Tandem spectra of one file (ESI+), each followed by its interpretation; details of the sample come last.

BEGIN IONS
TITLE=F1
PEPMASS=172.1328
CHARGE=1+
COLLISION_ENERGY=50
45.0636 29
65.0145 24
67.0542 100 C5H7+
109.1013 71 C8H13+ (loss of CH5NO2)
END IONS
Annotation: Ion formula C9H18NO2+; adduct and structure open. RT 0.1 min.

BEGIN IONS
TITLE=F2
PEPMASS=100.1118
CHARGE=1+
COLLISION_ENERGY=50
55.0542 27 C4H7+ (loss of C2H7N)
72.0319 15
83.0855 34 C6H11+ (loss of NH3)
100.1121 100 C6H14N+ (precursor)
END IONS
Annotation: Ion formula C6H14N+; adduct and structure open. RT 0.1 min.

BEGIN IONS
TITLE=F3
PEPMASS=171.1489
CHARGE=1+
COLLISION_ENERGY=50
46.0650 100 C2H8N+
55.0542 25 C4H7+
72.0444 98 C3H6NO+ (loss of C6H13N)
89.0709 62 C3H9N2O+ (loss of C6H10)
171.1502 50 C9H19N2O+ (precursor)
END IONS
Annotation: Best structure, with high confidence: 3-Cyclohexyl-1,1-dimethylurea, CN(C)C(=O)NC1CCCCC1 (C9H18N2O, [M+H]+). Class: Organic carbonic acids and derivatives. RT 0.1 min.
Chance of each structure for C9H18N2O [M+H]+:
  3-Cyclohexyl-1,1-dimethylurea, CN(C)C(=O)NC1CCCCC1 0.92
  none of these 0.08

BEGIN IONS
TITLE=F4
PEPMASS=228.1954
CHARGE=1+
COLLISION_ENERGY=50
81.0702 67 C6H9+
95.0854 100 C7H11+
END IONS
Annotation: Ion formula C13H26NO2+; adduct and structure open. RT 0.2 min.

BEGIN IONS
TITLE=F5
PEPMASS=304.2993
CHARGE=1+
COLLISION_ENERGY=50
58.0650 41 C3H8N+
91.0541 100 C7H7+
102.8783 2
170.7956 2
179.9630 2
212.2375 20 C14H30N+ (loss of C7H8)
261.1212 2
304.2994 55 C21H38N+ (precursor)
END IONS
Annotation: Ion formula C21H38N+; adduct and structure open. Class: Benzene and substituted derivatives. RT 0.0 min.

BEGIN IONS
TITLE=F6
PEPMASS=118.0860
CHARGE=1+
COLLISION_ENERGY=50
59.0728 23
72.0809 88 C4H10N+ (loss of CH2O2)
86.0963 19
91.8612 17
118.0860 100 C5H12NO2+ (precursor)
END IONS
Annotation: Ion formula C5H12NO2+; adduct and structure open. Class: Carboxylic acids and derivatives. RT 0.2 min.

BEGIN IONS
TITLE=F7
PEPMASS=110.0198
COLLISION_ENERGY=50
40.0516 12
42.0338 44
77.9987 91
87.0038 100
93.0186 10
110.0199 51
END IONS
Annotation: No confident match or formula. RT 0.0 min.

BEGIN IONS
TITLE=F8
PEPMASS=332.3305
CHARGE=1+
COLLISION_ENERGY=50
58.0650 42 C3H8N+
91.0541 100 C7H7+
240.2684 27 C16H34N+ (loss of C7H8)
332.3306 81 C23H42N+ (precursor)
END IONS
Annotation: [M]+ of C23H42N: Benzyl-dimethyl-tetradecylammonium, CCCCCCCCCCCCCC[N+](C)(C)Cc1ccccc1, or an isomer much like it. Class: Benzene and substituted derivatives. RT 0.2 min.
Chance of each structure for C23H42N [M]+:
  Benzyl-dimethyl-tetradecylammonium, CCCCCCCCCCCCCC[N+](C)(C)Cc1ccccc1 0.97
  none of these 0.03

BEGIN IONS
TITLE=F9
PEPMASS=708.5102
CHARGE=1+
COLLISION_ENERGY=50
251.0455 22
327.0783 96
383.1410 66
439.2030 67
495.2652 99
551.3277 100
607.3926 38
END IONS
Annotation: No annotation. RT 0.0 min.

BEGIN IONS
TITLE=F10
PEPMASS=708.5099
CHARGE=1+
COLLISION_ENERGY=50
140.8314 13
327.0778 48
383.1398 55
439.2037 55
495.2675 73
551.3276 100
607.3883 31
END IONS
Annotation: No annotation. RT 0.1 min.

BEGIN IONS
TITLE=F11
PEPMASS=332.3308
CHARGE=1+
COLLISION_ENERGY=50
58.0650 37 C3H8N+
91.0541 100 C7H7+
240.2682 24 C16H34N+ (loss of C7H8)
332.3306 73 C23H42N+ (precursor)
END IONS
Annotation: [M]+ of C23H42N: Benzyl-dimethyl-tetradecylammonium, CCCCCCCCCCCCCC[N+](C)(C)Cc1ccccc1, or an isomer much like it. Class: Benzene and substituted derivatives. RT 0.0 min.
Chance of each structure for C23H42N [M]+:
  Benzyl-dimethyl-tetradecylammonium, CCCCCCCCCCCCCC[N+](C)(C)Cc1ccccc1 0.97
  none of these 0.03

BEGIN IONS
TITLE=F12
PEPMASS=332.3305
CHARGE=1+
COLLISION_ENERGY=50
58.0650 39 C3H8N+
91.0541 100 C7H7+
240.2684 25 C16H34N+ (loss of C7H8)
332.3308 78 C23H42N+ (precursor)
END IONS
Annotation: Ion formula C23H42N+; adduct and structure open. RT 0.1 min.

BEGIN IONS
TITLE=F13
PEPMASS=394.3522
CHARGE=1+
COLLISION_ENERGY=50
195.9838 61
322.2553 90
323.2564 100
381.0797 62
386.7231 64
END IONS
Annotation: Unassigned. RT 0.1 min.

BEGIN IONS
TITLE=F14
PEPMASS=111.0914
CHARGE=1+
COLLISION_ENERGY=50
59.0508 4
59.0723 4
70.0652 21 C4H8N+ (loss of C2H3N)
100.0114 6
111.0915 100 C6H11N2+ (precursor)
END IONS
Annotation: Ion formula C6H11N2+; adduct and structure open. RT 0.2 min.

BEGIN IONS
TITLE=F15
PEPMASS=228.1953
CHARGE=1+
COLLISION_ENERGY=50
51.9761 56
55.0542 76 C4H7+
95.0856 100 C7H11+
118.9113 57
END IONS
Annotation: Ion formula C13H26NO2+; adduct and structure open. RT 0.1 min.

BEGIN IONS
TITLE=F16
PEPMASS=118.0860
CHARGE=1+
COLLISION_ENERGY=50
58.0215 13
72.0806 90 C4H10N+ (loss of CH2O2)
86.9257 13
118.0864 100 C5H12NO2+ (precursor)
END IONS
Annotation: Ion formula C5H12NO2+; adduct and structure open. Class: Carboxylic acids and derivatives. RT 0.1 min.

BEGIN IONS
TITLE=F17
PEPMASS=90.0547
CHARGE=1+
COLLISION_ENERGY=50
44.0494 100 C2H6N+ (loss of CH2O2)
45.0029 12
72.0807 19
END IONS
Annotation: Ion formula C3H8NO2+; adduct and structure open. RT 0.1 min.
Chance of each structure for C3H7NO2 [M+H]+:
  Alanine, CC(N)C(=O)O 0.20
  Sarcosine, CNCC(=O)O 0.03
  none of these 0.77

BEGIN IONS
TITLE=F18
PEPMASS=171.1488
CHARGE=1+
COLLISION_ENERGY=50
46.0653 97 C2H8N+
52.0444 20
52.9315 17
55.0544 36 C4H7+
72.0445 100 C3H6NO+ (loss of C6H13N)
83.0856 25 C6H11+ (loss of C3H8N2O)
89.0711 35 C3H9N2O+ (loss of C6H10)
171.1503 56 C9H19N2O+ (precursor)
END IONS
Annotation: Best structure, with high confidence: 3-Cyclohexyl-1,1-dimethylurea, CN(C)C(=O)NC1CCCCC1 (C9H18N2O, [M+H]+). Class: Organic carbonic acids and derivatives. RT 0.2 min.
Chance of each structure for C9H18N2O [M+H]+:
  3-Cyclohexyl-1,1-dimethylurea, CN(C)C(=O)NC1CCCCC1 0.92
  none of these 0.08

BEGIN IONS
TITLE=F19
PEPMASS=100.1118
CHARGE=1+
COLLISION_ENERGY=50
55.0542 26 C4H7+ (loss of C2H7N)
77.8948 19
83.0861 29 C6H11+ (loss of NH3)
100.1123 100 C6H14N+ (precursor)
END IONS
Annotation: Ion formula C6H14N+; adduct and structure open. RT 0.2 min.

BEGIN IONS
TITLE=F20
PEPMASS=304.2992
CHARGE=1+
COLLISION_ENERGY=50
54.9263 2
58.0650 38 C3H8N+
91.0541 100 C7H7+
212.2370 24 C14H30N+ (loss of C7H8)
304.2993 54 C21H38N+ (precursor)
END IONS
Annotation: Ion formula C21H38N+; adduct and structure open. RT 0.2 min.

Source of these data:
Mass spectrometer: Thermo Orbitrap Exploris 240
Run type: blank
Study: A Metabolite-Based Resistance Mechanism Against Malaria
